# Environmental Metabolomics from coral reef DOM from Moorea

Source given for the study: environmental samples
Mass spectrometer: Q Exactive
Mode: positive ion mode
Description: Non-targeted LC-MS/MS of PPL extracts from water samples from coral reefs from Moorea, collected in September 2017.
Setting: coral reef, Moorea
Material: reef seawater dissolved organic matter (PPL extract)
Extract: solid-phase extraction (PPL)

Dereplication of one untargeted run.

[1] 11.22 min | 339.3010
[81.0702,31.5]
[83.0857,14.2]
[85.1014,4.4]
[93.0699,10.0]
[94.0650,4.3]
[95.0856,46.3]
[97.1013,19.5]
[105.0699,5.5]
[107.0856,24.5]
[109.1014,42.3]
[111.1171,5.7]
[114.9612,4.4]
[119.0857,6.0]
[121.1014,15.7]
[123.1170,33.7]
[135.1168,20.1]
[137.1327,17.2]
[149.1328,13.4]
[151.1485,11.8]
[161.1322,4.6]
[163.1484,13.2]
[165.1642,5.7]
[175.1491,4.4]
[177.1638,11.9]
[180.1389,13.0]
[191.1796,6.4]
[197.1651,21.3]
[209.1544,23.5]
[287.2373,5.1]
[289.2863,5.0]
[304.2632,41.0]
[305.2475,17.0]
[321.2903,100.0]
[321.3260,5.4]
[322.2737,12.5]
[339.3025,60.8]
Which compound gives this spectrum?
C20H39N2O2+; most likely C20H38N2O2 as [M+H]+. No structure assigned. Estimated probability 0.87.

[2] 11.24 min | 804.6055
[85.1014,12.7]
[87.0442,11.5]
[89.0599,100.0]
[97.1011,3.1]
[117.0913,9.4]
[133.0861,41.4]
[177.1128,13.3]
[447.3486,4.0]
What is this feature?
C40H86NO14+; most likely C40H82O14 as [M+NH4]+. No structure assigned. Likely class: Organooxygen compounds. Estimated probability 0.92.
Ranked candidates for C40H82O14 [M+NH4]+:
  CCCCCCCCCCCCCCOCCOCCOCCOCCOCCOCCOCCOCCOCCOCCOCCOCCOCCO: 49%
  other: 51%

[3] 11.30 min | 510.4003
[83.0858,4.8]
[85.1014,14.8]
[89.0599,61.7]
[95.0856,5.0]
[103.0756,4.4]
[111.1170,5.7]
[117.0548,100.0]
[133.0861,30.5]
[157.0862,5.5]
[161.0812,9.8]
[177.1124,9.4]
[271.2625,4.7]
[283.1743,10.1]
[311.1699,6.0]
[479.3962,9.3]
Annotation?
C26H56NO8+; most likely C26H52O8 as [M+NH4]+. No structure assigned. Likely class: Carboxylic acids and derivatives. Estimated probability 0.96.
Ranked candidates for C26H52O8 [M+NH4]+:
  CCCCCCCCCCCCCOCCOCCOCCOCCOCCOCC(=O)OC: 52%
  other: 48%

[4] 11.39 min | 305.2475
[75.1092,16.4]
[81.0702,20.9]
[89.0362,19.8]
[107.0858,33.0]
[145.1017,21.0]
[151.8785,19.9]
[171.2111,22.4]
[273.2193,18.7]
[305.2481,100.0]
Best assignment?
Ion formula C20H33O2+; adduct and structure open. Estimated probability 0.99.
Ranked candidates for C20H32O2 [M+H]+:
  Drostanolone, CC1CC2(C)C(CCC3C4CCC(O)C4(C)CCC32)CC1=O: 39%
  C=C(CC(O)C=C(C)C)C1CC(O)C2(C)C3CCC(C)C3C12: 6%
  other: 55%

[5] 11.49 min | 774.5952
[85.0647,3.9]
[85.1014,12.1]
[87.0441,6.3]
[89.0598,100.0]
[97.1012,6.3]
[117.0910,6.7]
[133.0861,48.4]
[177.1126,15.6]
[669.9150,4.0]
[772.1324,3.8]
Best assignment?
C39H84NO13+; most likely C39H80O13 as [M+NH4]+. No structure assigned. Likely class: Organooxygen compounds. Estimated probability 0.97.
Ranked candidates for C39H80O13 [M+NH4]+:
  CCCCCCCCCCCCCCCOCCOCCOCCOCCOCCOCCOCCOCCOCCOCCOCCOCCO: 49%
  other: 51%
